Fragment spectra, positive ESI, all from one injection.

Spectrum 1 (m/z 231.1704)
strong (>30%): 213.1597 [C11H21N2O2+ loss of H2O]
medium (5-30%): 84.0809 [C5H10N+] 86.0965 [C5H12N+] 116.1071 [C6H14NO+] 141.1020 [C7H13N2O+ loss of C4H10O2] 231.1717 [C11H23N2O3+ (precursor)]
weak (<5%): 69.0701 72.0808 [C4H10N+] 86.0655 130.0869 [C6H12NO2+] 195.1488 [C11H19N2O+ loss of 2 H2O] 207.9720 215.0383 217.9877
Best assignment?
Ion formula C11H23N2O3+; adduct and structure open. Observed at 3.8 min.

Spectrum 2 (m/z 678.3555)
strong (>30%): 86.0965 [C5H12N+] 128.1070 [C7H14NO+] 199.1805 [C11H23N2O+] 212.1280 [C11H18NO3+] 241.1909 [C13H25N2O2+]
medium (5-30%): 70.0653 [C4H8N+] 72.0808 [C4H10N+] 118.0862 [C5H12NO2+] 223.1797 [C13H23N2O+] 227.1751 [C12H23N2O2+] 230.1391 233.1129 [C9H17N2O5+] 251.1759 [C14H23N2O2+] 269.1861 [C14H25N2O3+] 277.1909 [C16H25N2O2+] 286.1384 307.2016 [C17H27N2O3+] 325.2124 [C17H29N2O4+]
Which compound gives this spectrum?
C29H52N5O13+; most likely C29H51N5O13 as [M+H]+. No structure assigned. Class: Carboxylic acids and derivatives. Observed at 3.9 min.

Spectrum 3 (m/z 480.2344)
strong (>30%): 86.0965 [C5H12N+] 130.0652 [C9H8N+] 144.0809 [C10H10N+] 156.0809 [C11H10N+] 183.0918 [C12H11N2+] 201.1025 [C12H13N2O+] 258.1126 [C15H16NO3+] 301.1547 [C17H21N2O3+] 342.1815 [C19H24N3O3+]
medium (5-30%): 132.0810 [C9H10N+] 141.1023 [C7H13N2O+] 159.0918 [C10H11N2+] 168.0811 [C12H10N+] 170.0599 [C11H8NO+] 174.0918 [C11H12NO+] 183.1129 [C9H15N2O2+] 240.1017 [C15H14NO2+] 273.1601 [C16H21N2O2+]
Identity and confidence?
C23H34N3O8+; most likely C23H33N3O8 as [M+H]+. No structure assigned. Class: Carboxylic acids and derivatives. Observed at 3.9 min.

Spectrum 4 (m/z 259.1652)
strong (>30%): 209.1285 [C11H17N2O2+ loss of CH6O2] 227.1390 [C11H19N2O3+ loss of CH4O] 241.1546 [C12H21N2O3+ loss of H2O]
medium (5-30%): 139.0868 [C7H11N2O+] 144.1021 [C7H14NO2+] 154.9415 157.0969 [C7H13N2O2+] 172.9535 194.9410 195.9684
weak (<5%): 58.0654 91.0543 175.1121 181.1324 190.9638 212.9509 217.9563 242.1049
Annotation?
C12H23N2O4+; most likely C12H22N2O4 as [M+H]+. No structure assigned. Class: Carboxylic acids and derivatives. Observed at 3.9 min.

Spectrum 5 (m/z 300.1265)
strong (>30%): 151.0575 [C9H11S+] 164.1070 [C10H14NO+] 300.1272 [C14H22NO4S+ (precursor)]
medium (5-30%): 88.0392 [C3H6NO2+] 93.0700 [C7H9+] 95.0856 [C7H11+] 105.0700 [C8H9+] 119.0856 [C9H11+] 122.0967 [C8H12N+] 133.1013 [C10H13+] 147.0802 [C10H11O+] 161.0959 [C11H13O+] 179.0525 [C10H11OS+] 181.0681 [C10H13OS+] 196.1332 [C11H18NO2+] 211.0785 [C11H15O2S+ loss of C3H7NO2] 226.0896 [C11H16NO2S+ loss of C3H6O2] 281.1898
Annotation?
Tentative composition C14H22NO4S+. Observed at 4.1 min.

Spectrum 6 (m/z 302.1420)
strong (>30%): 166.1227 [C10H16NO+] 198.1489 [C11H20NO2+] 202.0897 [C9H16NO2S+] 302.1416 [C14H24NO4S+ (precursor)]
medium (5-30%): 76.0216 [C2H6NS+] 96.0443 [C5H6NO+] 107.0855 [C8H11+] 181.0681 [C10H13OS+] 183.0842 [C10H15OS+] 224.1106 [C12H18NOS+ loss of C2H6O3] 237.9081 252.1059 [C13H18NO2S+ loss of CH6O2] 256.8823
weak (<5%): 58.9954 [C2H3S+] 86.9900 [C3H3OS+] 98.0964 [C6H12N+] 119.0853 [C9H11+] 256.1372 [C13H22NO2S+ loss of CH2O2]
What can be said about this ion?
C14H24NO4S+; most likely C14H23NO4S as [M+H]+. No structure assigned. Class: Carboxylic acids and derivatives. Observed at 4.2 min.

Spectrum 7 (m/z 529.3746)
strong (>30%): 529.3748 [C30H49N4O4+ (precursor)]
medium (5-30%): 158.0926 [C6H12N3O2+] 175.1184 [C6H15N4O2+] 511.3647 [C30H47N4O3+ loss of H2O]
weak (<5%): 70.0653 [C4H8N+] 112.0869 [C5H10N3+] 115.0865 [C5H11N2O+] 116.0707 [C5H10NO2+] 117.1529 157.1095 209.1326 [C16H17+] 227.1424 [C16H19O+] 272.9719 319.2419 [C24H31+] 337.2524 [C24H33O+] 494.3374 [C30H44N3O3+ loss of H2O + NH3] 512.3651
What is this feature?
[M+H-2H2O]+ of C30H52N4O6: Arg-CA, CC(CCC(=O)NC(CCCNC(=N)N)C(=O)O)C1CCC2C3C(O)CC4CC(O)CCC4(C)C3CC(O)C12C, or an isomer much like it. Class: Steroids and steroid derivatives. Observed at 4.3 min.
Possible structures for C30H52N4O6 [M+H-2H2O]+ (probability): Arg-CA, CC(CCC(=O)NC(CCCNC(=N)N)C(=O)O)C1CCC2C3C(O)CC4CC(O)CCC4(C)C3CC(O)C12C 48% | not listed 52%

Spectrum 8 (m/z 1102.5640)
strong (>30%): 85.0284 [C4H5O2+] 129.0546 [C6H9O3+]
medium (5-30%): 81.0701 [C6H9+] 83.0492 [C5H7O+] 95.0855 107.0856 [C8H11+] 109.1012 [C8H13+] 111.0440 [C6H7O2+] 121.1015 [C9H13+] 127.0389 [C6H7O3+] 145.0494 [C6H9O4+] 147.0652 [C6H11O4+] 149.1321 [C11H17+] 153.0543 [C8H9O3+] 159.1169 [C12H15+] 215.1792 [C16H23+] 239.0916 [C12H15O5+] 271.2431
What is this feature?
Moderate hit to Capsianoside ii, C=CC(C)(CCC=C(C)CCC=C(C)CCC=C(C)COC1OC(C)C(O)C(OC2OC(COC3OC(C)C(O)C(O)C3O)C(O)C(O)C2O)C1O)OC1OC(CO)C(O)C(O)C1OC1OC(CO)C(O)C(O)C1O; C50H84O25 as [M+NH4]+. The formula is firmer than the structure. Class: Lipids and lipid-like molecules / Prenol lipids. Observed at 4.3 min.

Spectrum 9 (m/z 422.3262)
strong (>30%): 113.0597 [C6H9O2+]
medium (5-30%): 81.0700 [C6H9+] 107.0856 [C8H11+] 119.0856 [C9H11+] 121.1010 [C9H13+] 141.0543 [C7H9O3+] 159.1167 [C12H15+] 227.1796 [C17H23+] 277.1789 [C17H25O3+] 301.2166 345.2404 422.3265 [C25H44NO4+ (precursor)]
weak (<5%): 93.0700 95.0851 [C7H11+] 133.1010 143.0704 [C7H11O3+] 145.1012 [C11H13+] 189.1640
What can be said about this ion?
Ion formula C25H44NO4+; adduct and structure open. Class: Prenol lipids. Observed at 4.8 min.

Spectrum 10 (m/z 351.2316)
strong (>30%): 351.2315 [C24H31O2+ (precursor)]
medium (5-30%): 225.1641 [C17H21+] 241.1220 [C16H17O2+] 243.1380 [C16H19O2+] 305.2254 [C23H29+ loss of CH2O2] 323.2362 [C23H31O+ loss of CO] 333.2215 [C24H29O+ loss of H2O]
weak (<5%): 81.0697 [C6H9+] 107.0856 [C8H11+] 121.1014 [C9H13+] 157.1010 [C12H13+] 197.1328 [C15H17+] 209.1337 211.1476 [C16H19+] 223.1463 225.1281 [C16H17O+] 269.1537 [C18H21O2+ loss of C6H10] 315.2099 [C24H27+ loss of 2 H2O]
Annotation?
Ion formula C24H31O2+; adduct and structure open. Class: Steroids and steroid derivatives. Observed at 4.8 min.

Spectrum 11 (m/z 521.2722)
strong (>30%): 359.2187 [C20H32NaO4+] 521.2711 [C26H42NaO9+ (precursor)]
medium (5-30%): 203.0525 [C6H12NaO6+] 299.0730 [C11H16NaO8+] 300.0803 341.2077 [C20H30NaO3+] 360.2194
weak (<5%): 55.0692 79.9904 97.8633 115.0850 185.0418 [C6H10NaO5+] 266.2834 304.3769
What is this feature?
C26H42NaO9+; most likely C26H42O9 as [M+Na]+. No structure assigned. Observed at 4.9 min.

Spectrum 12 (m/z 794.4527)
strong (>30%): 71.0492 [C4H7O+] 85.0284 [C4H5O2+] 129.0545 [C6H9O3+]
medium (5-30%): 81.0699 [C6H9+] 83.0491 [C5H7O+] 95.0854 [C7H11+] 107.0855 [C8H11+] 109.1010 [C8H13+] 111.0438 [C6H7O2+] 119.0855 [C9H11+] 121.1013 [C9H13+] 127.0388 [C6H7O3+] 135.1163 [C10H15+] 145.0497 [C6H9O4+] 147.0652 [C6H11O4+] 147.1172 [C11H15+] 149.1322 [C11H17+] 161.1326 [C12H17+]
Which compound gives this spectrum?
C38H68NO16+; most likely C38H64O16 as [M+NH4]+. No structure assigned. Class: Prenol lipids. Observed at 4.9 min.

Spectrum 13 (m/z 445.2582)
strong (>30%): 69.0336 [C4H5O+] 95.0854 [C7H11+] 97.0284 [C5H5O2+] 107.0854 [C8H11+] 109.1013 [C8H13+] 119.0854 [C9H11+] 121.1012 [C9H13+] 127.0391 [C6H7O3+] 159.1168 [C12H15+] 161.1329 [C12H17+] 173.1322 [C13H17+] 199.1479 [C15H19+] 201.1640 [C15H21+] 227.1791 [C17H23+] 255.2105 [C19H27+] 265.1938 283.2059 [C20H27O+] 445.2571 [C26H37O6+ (precursor)]
Identity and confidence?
Ion formula C26H37O6+; adduct and structure open. Observed at 5.0 min.

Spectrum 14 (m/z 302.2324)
strong (>30%): 73.0285 [C3H5O2+] 256.2267 [C15H30NO2+ loss of CH2O2] 302.2322 [C16H32NO4+ (precursor)]
medium (5-30%): 184.2059 [C12H26N+] 230.2115 [C13H28NO2+ loss of C3H4O2] 237.9083 240.2327 [C15H30NO+ loss of CH2O3] 257.2293
weak (<5%): 81.0699 [C6H9+] 84.9601 95.0857 [C7H11+] 107.0858 [C8H11+] 116.0709 [C5H10NO2+] 121.1012 149.1326 [C11H17+] 166.1226 256.8839 261.1088
Which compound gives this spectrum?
Tentative composition C16H32NO4+. Observed at 5.1 min.

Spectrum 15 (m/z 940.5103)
strong (>30%): 71.0492 [C4H7O+] 83.0492 [C5H7O+] 85.0284 [C4H5O2+] 111.0440 [C6H7O2+] 129.0545 [C6H9O3+]
medium (5-30%): 81.0698 [C6H9+] 95.0854 [C7H11+] 107.0855 [C8H11+] 109.1013 [C8H13+] 119.0854 [C9H11+] 121.1011 [C9H13+] 127.0388 [C6H7O3+] 145.0495 [C6H9O4+] 147.0651 [C6H11O4+] 147.1170 [C11H15+] 149.1324 [C11H17+] 239.0911 [C12H15O5+] 275.1125 [C12H19O7+]
Which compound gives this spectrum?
[M+NH4]+ of C44H74O20: Hexsose-deoxyHexose + Hexsose-deoxyHexose + C20H32, C=CC(C)(CCC=C(C)CCC=C(C)CCC=C(C)COC1OC(COC2OC(C)C(O)C(O)C2O)C(O)C(O)C1O)OC1OC(CO)C(OC2OC(C)C(O)C(O)C2O)C(O)C1O, or an isomer much like it. Class: Prenol lipids. Observed at 5.1 min.

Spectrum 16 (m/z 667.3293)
strong (>30%): 347.0946 [C12H20NaO10+]
medium (5-30%): 343.2241 [C20H32NaO3+] 667.3296 [C32H52NaO13+ (precursor)]
weak (<5%): 259.0782 344.2288 348.0989
Which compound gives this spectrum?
C32H52NaO13+; most likely C32H52O13 as [M+Na]+. No structure assigned. Class: Prenol lipids. Observed at 5.2 min.

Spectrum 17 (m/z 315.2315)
strong (>30%): 93.0697 [C7H9+] 95.0855 [C7H11+] 107.0858 [C8H11+] 119.0856 [C9H11+] 133.1012 [C10H13+] 147.1167 [C11H15+] 161.1319 [C12H17+] 201.1638 [C15H21+] 227.1784 255.2105 [C19H27+ loss of C2H4O2] 315.2312 [C21H31O2+ (precursor)]
medium (5-30%): 81.0698 [C6H9+] 109.1012 [C8H13+] 145.1011 [C11H13+] 159.1169 [C12H15+] 173.1321 [C13H17+] 187.1478 [C14H19+] 283.2055 [C20H27O+ loss of CH4O]
What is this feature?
Ion formula C21H31O2+; adduct and structure open. Observed at 5.3 min.

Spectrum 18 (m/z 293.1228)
strong (>30%): 71.0492 [C4H7O+] 85.0284 [C4H5O2+]
medium (5-30%): 57.0337 [C3H5O+] 75.0441 [C3H7O2+] 83.0491 [C5H7O+] 111.0442 [C6H7O2+] 129.0545 [C6H9O3+] 153.0546 [C8H9O3+] 171.0648 [C8H11O4+] 239.0918 [C12H15O5+ loss of 3 H2O]
weak (<5%): 95.0488 99.0439 109.0286 113.0598 125.0595 [C7H9O2+] 127.0392 147.0652 [C6H11O4+] 184.0550
What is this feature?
Ion formula C12H21O8+; adduct and structure open. Observed at 5.3 min.

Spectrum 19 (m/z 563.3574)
strong (>30%): 71.0492 [C4H7O+] 85.0284 [C4H5O2+] 129.0548 [C6H9O3+]
medium (5-30%): 57.0338 [C3H5O+] 81.0698 [C6H9+] 83.0491 [C5H7O+] 93.0698 [C7H9+] 95.0854 [C7H11+] 105.0696 [C8H9+] 107.0854 [C8H11+] 109.1012 [C8H13+] 119.0854 [C9H11+] 121.1016 [C9H13+] 123.1169 [C9H15+] 135.1166 [C10H15+] 147.1166 [C11H15+] 159.1168 [C12H15+] 171.1165 [C13H15+]
Identity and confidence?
Ion formula C32H51O8+; adduct and structure open. Observed at 5.3 min.

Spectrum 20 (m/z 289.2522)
strong (>30%): 81.0698 [C6H9+] 90.9768 95.0855 [C7H11+] 107.0854 [C8H11+] 109.1010 [C8H13+] 121.1010 [C9H13+] 123.1166 [C9H15+] 135.1170 [C10H15+] 149.1324 [C11H17+] 161.1326 [C12H17+] 163.1482 [C12H19+] 175.1483 [C13H19+] 231.2100 [C17H27+ loss of C3H6O] 271.2420 [C20H31+ loss of H2O] 289.2522 [C20H33O+ (precursor)]
medium (5-30%): 93.0699 [C7H9+] 147.1163 [C11H15+] 215.1792 [C16H23+ loss of C4H10O]
What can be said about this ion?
C20H33O+; most likely C20H32O as [M+H]+. No structure assigned. Observed at 5.3 min.

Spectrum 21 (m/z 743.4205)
strong (>30%): 71.0493 [C4H7O+] 85.0284 [C4H5O2+] 129.0546 [C6H9O3+]
medium (5-30%): 81.0700 [C6H9+] 83.0492 [C5H7O+] 95.0854 [C7H11+] 107.0853 [C8H11+] 109.1013 [C8H13+] 111.0442 [C6H7O2+] 119.0854 [C9H11+] 121.1010 [C9H13+] 123.1170 [C9H15+] 147.1170 [C11H15+] 149.1326 [C11H17+] 159.1169 [C12H15+] 161.1326 [C12H17+] 163.1481 [C12H19+] 271.2412 [C20H31+]
What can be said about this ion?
Ion formula C38H63O14+; adduct and structure open. Class: Prenol lipids. Observed at 5.4 min.

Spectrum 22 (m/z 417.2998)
strong (>30%): 71.0493 [C4H7O+] 81.0699 [C6H9+] 85.0285 [C4H5O2+] 95.0855 [C7H11+] 107.0855 [C8H11+] 109.1013 [C8H13+] 119.0856 [C9H11+] 121.1010 [C9H13+] 145.1011 [C11H13+] 149.1323 [C11H17+] 159.1169 [C12H15+] 161.1324 [C12H17+] 213.1639 [C16H21+] 269.2263 [C20H29+]
medium (5-30%): 93.0698 [C7H9+] 129.0550 [C6H9O3+] 135.1167 [C10H15+] 417.3003 [C26H41O4+ (precursor)]
Annotation?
Ion formula C26H41O4+; adduct and structure open. Observed at 5.4 min.

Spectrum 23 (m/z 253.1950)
strong (>30%): 253.1950 [C19H25+ (precursor)]
medium (5-30%): 69.0336 143.0856 [C11H11+] 159.1168 [C12H15+ loss of C7H10] 239.1796 [C18H23+ loss of CH2]
weak (<5%): 81.0703 [C6H9+] 105.0698 [C8H9+] 109.1009 [C8H13+] 119.0862 [C9H11+] 121.1009 [C9H13+] 135.1170 [C10H15+] 145.1017 [C11H13+] 157.1011 [C12H13+ loss of C7H12] 171.1170 [C13H15+ loss of C6H10] 173.1316 [C13H17+ loss of C6H8] 185.1324 [C14H17+ loss of C5H8] 197.1321 [C15H17+ loss of C4H8] 211.1476 [C16H19+ loss of C3H6]
Annotation?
Ion formula C19H25+; adduct and structure open. Observed at 5.6 min.

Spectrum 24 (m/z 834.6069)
strong (>30%): 355.2628 [C24H35O2+] 373.2735 [C24H37O3+]
medium (5-30%): 337.2524 [C24H33O+] 356.2662
weak (<5%): 213.1638 245.1536 319.2417 374.2773 391.2854
Which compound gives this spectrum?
Tentative composition C48H84NO10+. Observed at 5.6 min.

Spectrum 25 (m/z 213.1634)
strong (>30%): 213.1637 [C16H21+ (precursor)]
medium (5-30%): 105.0698 [C8H9+] 119.0856 [C9H11+ loss of C7H10] 143.0855 [C11H11+ loss of C5H10] 145.1012 [C11H13+ loss of C5H8] 157.1012 [C12H13+ loss of C4H8] 171.1167 [C13H15+ loss of C3H6]
weak (<5%): 81.0700 [C6H9+] 83.0855 [C6H11+] 91.0544 [C7H7+] 93.0699 [C7H9+] 95.0854 [C7H11+] 107.0855 [C8H11+] 131.0855 [C10H11+ loss of C6H10] 133.1012 [C10H13+ loss of C6H8] 159.1164 [C12H15+ loss of C4H6] 185.1326 [C14H17+ loss of C2H4] 198.1400 [C15H18+•]
Which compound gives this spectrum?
Ion formula C16H21+; adduct and structure open. Observed at 5.6 min.

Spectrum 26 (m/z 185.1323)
strong (>30%): 185.1326 [C14H17+ (precursor)]
medium (5-30%): 143.0856 [C11H11+ loss of C3H6] 157.1013 [C12H13+ loss of C2H4] 170.1089 [C13H14+•]
weak (<5%): 60.9579 84.9596 91.0541 105.0701 [C8H9+ loss of C6H8] 120.9648 129.0696 [C10H9+ loss of C4H8] 141.1386 142.0779 [C11H10+•] 143.9808 155.0852 [C12H11+ loss of C2H6] 156.0937 [C12H12+•] 158.1045 169.1013 [C13H13+ loss of CH4] 171.1143
Annotation?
Ion formula C14H17+; adduct and structure open. Observed at 5.7 min.

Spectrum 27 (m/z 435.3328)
strong (>30%): 158.0925 [C6H12N3O2+] 175.1190 [C6H15N4O2+] 435.3329 [C24H43N4O3+ (precursor)]
medium (5-30%): 70.0652 [C4H8N+] 112.0869 [C5H10N3+] 115.0866 [C5H11N2O+] 116.0706 [C5H10NO2+] 376.2831 [C21H36N4O2+•] 418.3067 [C24H40N3O3+ loss of NH3]
weak (<5%): 60.0559 81.0700 [C6H9+] 95.0854 [C7H11+] 113.0712 [C5H9N2O+] 114.1028 [C5H12N3+] 121.1011 [C9H13+] 130.0974 [C5H12N3O+] 157.1082 [C6H13N4O+] 375.2998 [C23H39N2O2+ loss of CH4N2O]
Identity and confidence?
C24H43N4O3+; most likely C24H42N4O3 as [M+H]+. No structure assigned. Class: Carboxylic acids and derivatives. Observed at 5.8 min.

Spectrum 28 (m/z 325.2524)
strong (>30%): 281.2268 [C21H29+ loss of C2H4O] 307.2416 [C23H31+ loss of H2O] 325.2524 [C23H33O+ (precursor)]
medium (5-30%): 95.0855 [C7H11+] 107.0854 [C8H11+] 109.1012 [C8H13+] 138.1277 161.1326 [C12H17+] 199.1478 [C15H19+] 211.1479 [C16H19+] 213.1633 [C16H21+] 215.1424 [C15H19O+] 223.1440 225.1635 [C17H21+] 265.1940 293.1855 295.2018
weak (<5%): 253.1951 [C19H25+ loss of C4H8O]
Best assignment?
Ion formula C23H33O+; adduct and structure open. Observed at 5.9 min.

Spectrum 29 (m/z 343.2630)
strong (>30%): 240.2324 307.2427 [C23H31+ loss of 2 H2O] 325.2516 [C23H33O+ loss of H2O]
medium (5-30%): 84.9599 159.1171 [C12H15+] 197.1320 [C15H17+] 199.1465 211.1481 [C16H19+] 213.1640 [C16H21+] 251.1803 253.1950 [C19H25+ loss of C4H10O2] 255.1698 256.8819 281.2260 [C21H29+ loss of C2H6O2] 311.1944 325.2154 326.2560 343.2642 [C23H35O2+ (precursor)]
What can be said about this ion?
Ion formula C23H35O2+; adduct and structure open. Class: Steroids and steroid derivatives. Observed at 5.9 min.

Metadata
Organism listed for the study: Mammalia
MS platform: Q Exactive
Study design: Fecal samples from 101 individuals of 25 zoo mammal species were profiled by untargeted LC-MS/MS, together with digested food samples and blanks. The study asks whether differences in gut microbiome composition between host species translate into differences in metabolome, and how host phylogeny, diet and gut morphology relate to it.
Extract: 50% methanol
Material: in vitro digested food
Method: LC-MS/MS, Q Exactive, DDA
Dataset: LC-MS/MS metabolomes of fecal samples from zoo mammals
